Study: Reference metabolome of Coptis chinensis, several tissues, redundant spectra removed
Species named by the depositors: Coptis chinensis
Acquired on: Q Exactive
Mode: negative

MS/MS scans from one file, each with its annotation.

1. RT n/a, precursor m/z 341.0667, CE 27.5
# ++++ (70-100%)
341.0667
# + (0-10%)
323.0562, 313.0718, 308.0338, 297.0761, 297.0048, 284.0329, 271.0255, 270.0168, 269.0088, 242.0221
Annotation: Composition C18H13O7-; not identified further. Class: Anthracenes.
Assigned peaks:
  341.0667 precursor
  323.0562 C18H11O6- (loss of H2O)
  313.0718 C17H13O6- (loss of CO)
  297.0761 C17H13O5- (loss of CO2)
  284.0329 C15H8O6-•

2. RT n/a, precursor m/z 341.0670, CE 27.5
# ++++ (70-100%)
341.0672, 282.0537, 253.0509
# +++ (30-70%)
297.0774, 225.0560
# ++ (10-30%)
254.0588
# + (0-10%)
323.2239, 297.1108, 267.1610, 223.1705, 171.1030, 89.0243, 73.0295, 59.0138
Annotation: Composition C18H13O7-; not identified further.
Assigned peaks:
  341.0672 precursor
  297.0774 C17H13O5- (loss of CO2)
  282.0537 C16H10O5-•
  254.0588 C15H10O4-•
  253.0509 C15H9O4- (loss of C3H4O3)
  225.0560 C14H9O3-
  73.0295 C3H5O2-
  59.0138 C2H3O2-

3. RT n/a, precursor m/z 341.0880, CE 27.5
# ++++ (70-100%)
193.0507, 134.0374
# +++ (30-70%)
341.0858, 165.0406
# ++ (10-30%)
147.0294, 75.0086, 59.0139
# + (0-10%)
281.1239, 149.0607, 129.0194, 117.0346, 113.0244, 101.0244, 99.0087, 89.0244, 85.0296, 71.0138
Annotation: Ion C15H17O9-, likely [M-H]- of C15H18O9; structure open. Class: Cinnamic acids and derivatives.
Assigned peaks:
  341.0858 precursor
  193.0507 C10H9O4-
  165.0406 C5H9O6-
  149.0607 C9H9O2-
  147.0294 C5H7O5-
  134.0374 C8H6O2-•
  117.0346 C8H5O-
  101.0244 C4H5O3-
  99.0087 C4H3O3-
  89.0244 C3H5O3-
  85.0296 C4H5O2-
  75.0086 C2H3O3-
  71.0138 C3H3O2-
  59.0139 C2H3O2-

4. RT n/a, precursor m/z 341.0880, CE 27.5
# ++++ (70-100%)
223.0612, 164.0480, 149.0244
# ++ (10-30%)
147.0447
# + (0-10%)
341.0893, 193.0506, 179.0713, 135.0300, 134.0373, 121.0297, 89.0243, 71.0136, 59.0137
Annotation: Ion C15H17O9-, likely [M-H]- of C15H18O9; structure open. Class: Cinnamic acids and derivatives.
Assigned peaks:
  341.0893 precursor
  223.0612 C11H11O5-
  193.0506 C10H9O4-
  164.0480 C9H8O3-•
  149.0244 C8H5O3-
  147.0447 C9H7O2-
  135.0300 C4H7O5-

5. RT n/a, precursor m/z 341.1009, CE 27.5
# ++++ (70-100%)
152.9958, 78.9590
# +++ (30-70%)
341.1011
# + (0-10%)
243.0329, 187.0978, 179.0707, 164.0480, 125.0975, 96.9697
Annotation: Composition C12H22O9P-; not identified further. Class: Glycerophospholipids.
Assigned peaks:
  341.1011 precursor
  179.0707 C10H11O3-
  152.9958 C3H6O5P-
  125.0975 C8H13O-
  96.9697 H2O4P-
  78.9590 O3P-

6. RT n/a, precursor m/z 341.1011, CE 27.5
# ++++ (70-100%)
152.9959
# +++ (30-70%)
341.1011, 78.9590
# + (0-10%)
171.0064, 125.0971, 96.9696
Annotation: Composition C12H22O9P-; not identified further. Class: Glycerophospholipids.
Assigned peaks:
  341.1011 precursor
  152.9959 C3H6O5P-
  96.9696 H2O4P-
  78.9590 O3P-

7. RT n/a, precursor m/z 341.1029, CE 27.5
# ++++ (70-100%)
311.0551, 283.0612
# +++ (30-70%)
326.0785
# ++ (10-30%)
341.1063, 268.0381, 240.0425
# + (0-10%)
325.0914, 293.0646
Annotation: Composition C19H17O6-; not identified further.
Assigned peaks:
  341.1063 precursor
  326.0785 C18H14O6-•
  311.0551 C17H11O6- (loss of C2H6)
  283.0612 C16H11O5- (loss of C3H6O)
  268.0381 C15H8O5-•
  240.0425 C14H8O4-•

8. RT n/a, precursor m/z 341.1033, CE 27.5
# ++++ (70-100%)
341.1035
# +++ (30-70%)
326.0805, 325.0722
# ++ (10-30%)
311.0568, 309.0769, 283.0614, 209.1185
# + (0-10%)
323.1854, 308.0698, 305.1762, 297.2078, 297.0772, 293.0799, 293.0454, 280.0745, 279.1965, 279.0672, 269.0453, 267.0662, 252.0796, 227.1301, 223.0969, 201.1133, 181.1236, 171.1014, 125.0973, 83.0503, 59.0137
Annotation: Tentative composition C19H17O6-.
Assigned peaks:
  341.1035 precursor
  326.0805 C18H14O6-•
  325.0722 C18H13O6- (loss of CH4)
  311.0568 C17H11O6- (loss of C2H6)
  309.0769 C18H13O5- (loss of CH4O)
  308.0698 C18H12O5-•
  297.0772 C17H13O5- (loss of C2H4O)
  293.0454 C17H9O5- (loss of C2H8O)
  283.0614 C16H11O5- (loss of C3H6O)
  280.0745 C17H12O4-•
  279.0672 C17H11O4- (loss of C2H6O2)
  269.0453 C15H9O5- (loss of C4H8O)
  267.0662 C16H11O4- (loss of C3H6O2)
  83.0503 C5H7O-
  59.0137 C2H3O2-

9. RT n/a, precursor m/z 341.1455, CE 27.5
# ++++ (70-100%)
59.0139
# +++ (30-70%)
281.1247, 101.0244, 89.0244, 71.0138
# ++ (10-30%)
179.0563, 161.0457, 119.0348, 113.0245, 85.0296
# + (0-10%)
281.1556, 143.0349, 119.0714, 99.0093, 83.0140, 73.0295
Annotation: Composition C13H25O10-; not identified further.
Assigned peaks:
  281.1247 C11H21O8- (loss of C2H4O2)
  179.0563 C6H11O6-
  161.0457 C6H9O5-
  143.0349 C6H7O4-
  119.0714 C5H11O3-
  119.0348 C4H7O4-
  113.0245 C5H5O3-
  101.0244 C4H5O3-
  89.0244 C3H5O3-
  85.0296 C4H5O2-
  73.0295 C3H5O2-
  71.0138 C3H3O2-
  59.0139 C2H3O2-

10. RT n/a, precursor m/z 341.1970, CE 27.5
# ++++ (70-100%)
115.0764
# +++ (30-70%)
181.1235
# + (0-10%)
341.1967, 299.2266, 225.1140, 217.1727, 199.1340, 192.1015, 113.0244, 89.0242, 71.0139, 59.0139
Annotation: Ion C18H29O6-, likely [M-H]- of C18H30O6; structure open.
Assigned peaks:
  341.1967 precursor
  225.1140 C12H17O4-
  181.1235 C11H17O2-
  115.0764 C6H11O2-
  71.0139 C3H3O2-
  59.0139 C2H3O2-

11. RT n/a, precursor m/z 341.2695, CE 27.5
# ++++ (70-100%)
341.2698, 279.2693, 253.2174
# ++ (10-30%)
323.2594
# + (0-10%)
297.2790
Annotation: Ion C20H37O4-, likely [M-H]- of C20H38O4; structure open. Class: Fatty Acyls.
Ranked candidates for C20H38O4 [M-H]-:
  Eicosanedioic acid, O=C(O)CCCCCCCCCCCCCCCCCCC(=O)O 0.47
  other 0.53
Assigned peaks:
  341.2698 precursor
  323.2594 C20H35O3- (loss of H2O)
  279.2693 C19H35O- (loss of CH2O3)
  253.2174 C16H29O2- (loss of C4H8O2)

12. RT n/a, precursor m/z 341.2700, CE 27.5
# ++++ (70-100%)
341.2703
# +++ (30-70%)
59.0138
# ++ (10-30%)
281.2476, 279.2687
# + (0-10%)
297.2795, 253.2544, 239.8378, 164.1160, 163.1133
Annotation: Composition C20H37O4-; not identified further.
Assigned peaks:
  341.2703 precursor
  279.2687 C19H35O- (loss of CH2O3)
  59.0138 C2H3O2-

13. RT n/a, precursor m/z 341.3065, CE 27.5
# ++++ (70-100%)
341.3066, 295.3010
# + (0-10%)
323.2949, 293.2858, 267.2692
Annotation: Composition C21H41O3-; not identified further.
Assigned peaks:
  341.3066 precursor
  295.3010 C20H39O- (loss of CH2O2)
  267.2692 C18H35O- (loss of C3H6O2)

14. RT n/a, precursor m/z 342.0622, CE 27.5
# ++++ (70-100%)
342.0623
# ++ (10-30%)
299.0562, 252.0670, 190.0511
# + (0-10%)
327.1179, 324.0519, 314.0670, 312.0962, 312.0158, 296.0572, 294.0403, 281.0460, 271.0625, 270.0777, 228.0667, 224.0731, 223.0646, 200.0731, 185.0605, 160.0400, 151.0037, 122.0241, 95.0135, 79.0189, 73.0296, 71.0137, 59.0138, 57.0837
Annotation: Composition C17H12NO7-; not identified further.
Assigned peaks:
  342.0623 precursor
  324.0519 C17H10NO6- (loss of H2O)
  314.0670 C16H12NO6- (loss of CO)
  299.0562 C16H11O6- (loss of HNCO)
  296.0572 C16H10NO5- (loss of CH2O2)
  281.0460 C16H9O5- (loss of CH3NO2)
  271.0625 C15H11O5- (loss of C2HNO2)
  270.0777 C15H12NO4- (loss of C2O3)
  252.0670 C15H10NO3- (loss of C2H2O4)
  228.0667 C13H10NO3-
  223.0646 C14H9NO2-•
  190.0511 C10H8NO3-
  185.0605 C12H9O2-
  160.0400 C9H6NO2-
  122.0241 C6H4NO2-
  95.0135 C5H3O2-
  79.0189 C5H3O-
  73.0296 C3H5O2-
  71.0137 C3H3O2-
  59.0138 C2H3O2-

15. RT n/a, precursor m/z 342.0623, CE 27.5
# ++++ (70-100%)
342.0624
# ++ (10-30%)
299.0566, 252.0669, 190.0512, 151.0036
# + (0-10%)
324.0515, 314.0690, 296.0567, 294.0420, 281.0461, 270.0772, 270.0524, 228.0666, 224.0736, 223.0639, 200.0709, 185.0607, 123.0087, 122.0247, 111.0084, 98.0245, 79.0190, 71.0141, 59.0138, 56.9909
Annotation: Composition C17H12NO7-; not identified further.
Assigned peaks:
  342.0624 precursor
  324.0515 C17H10NO6- (loss of H2O)
  299.0566 C16H11O6- (loss of HNCO)
  296.0567 C16H10NO5- (loss of CH2O2)
  281.0461 C16H9O5- (loss of CH3NO2)
  270.0772 C15H12NO4- (loss of C2O3)
  252.0669 C15H10NO3- (loss of C2H2O4)
  228.0666 C13H10NO3-
  223.0639 C14H9NO2-•
  190.0512 C10H8NO3-
  185.0607 C12H9O2-
  122.0247 C6H4NO2-
  111.0084 C5H3O3-
  98.0245 C4H4NO2-
  79.0190 C5H3O-
  71.0141 C3H3O2-
  59.0138 C2H3O2-

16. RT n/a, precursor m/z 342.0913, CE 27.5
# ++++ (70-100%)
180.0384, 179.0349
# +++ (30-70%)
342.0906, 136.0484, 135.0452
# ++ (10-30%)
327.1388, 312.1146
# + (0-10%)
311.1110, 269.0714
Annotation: No annotation.

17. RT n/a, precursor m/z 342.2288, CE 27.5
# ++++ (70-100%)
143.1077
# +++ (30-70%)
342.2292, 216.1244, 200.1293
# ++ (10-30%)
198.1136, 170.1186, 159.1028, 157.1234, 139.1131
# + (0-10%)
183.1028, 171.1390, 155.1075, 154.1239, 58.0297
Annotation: Ion C18H32NO5-, likely [M-H]- of C18H33NO5; structure open.
Assigned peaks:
  342.2292 precursor
  216.1244 C10H18NO4-
  200.1293 C10H18NO3-
  198.1136 C10H16NO3-
  183.1028 C10H15O3-
  171.1390 C10H19O2-
  170.1186 C9H16NO2-
  159.1028 C8H15O3-
  157.1234 C9H17O2-
  154.1239 C9H16NO-
  143.1077 C8H15O2-
  139.1131 C9H15O-
  58.0297 C2H4NO-

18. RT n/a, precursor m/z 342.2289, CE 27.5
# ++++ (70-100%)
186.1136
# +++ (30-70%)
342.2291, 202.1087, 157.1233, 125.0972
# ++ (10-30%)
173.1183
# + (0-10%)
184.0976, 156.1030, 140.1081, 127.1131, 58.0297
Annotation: Ion C18H32NO5-, likely [M-H]- of C18H33NO5; structure open.
Assigned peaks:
  342.2291 precursor
  202.1087 C9H16NO4-
  186.1136 C9H16NO3-
  184.0976 C9H14NO3-
  173.1183 C9H17O3-
  157.1233 C9H17O2-
  156.1030 C8H14NO2-
  140.1081 C8H14NO-
  127.1131 C8H15O-
  125.0972 C8H13O-

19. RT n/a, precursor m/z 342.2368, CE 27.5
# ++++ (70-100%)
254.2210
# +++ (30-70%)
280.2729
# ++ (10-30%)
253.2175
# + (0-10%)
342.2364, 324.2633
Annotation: Unassigned.

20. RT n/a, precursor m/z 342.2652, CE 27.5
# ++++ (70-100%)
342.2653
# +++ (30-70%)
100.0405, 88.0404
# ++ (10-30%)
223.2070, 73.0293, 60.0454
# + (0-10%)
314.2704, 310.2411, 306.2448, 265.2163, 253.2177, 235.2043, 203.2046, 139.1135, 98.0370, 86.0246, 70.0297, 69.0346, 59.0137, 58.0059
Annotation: Ion C19H36NO4-, likely [M-H]- of C19H37NO4; structure open.
Assigned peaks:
  342.2653 precursor
  314.2704 C18H36NO3- (loss of CO)
  306.2448 C19H32NO2- (loss of 2 H2O)
  253.2177 C16H29O2- (loss of C3H7NO2)
  223.2070 C15H27O-
  100.0405 C4H6NO2-
  88.0404 C3H6NO2-
  86.0246 C3H4NO2-
  73.0293 C3H5O2-
  70.0297 C3H4NO-
  69.0346 C4H5O-
  60.0454 C2H6NO-
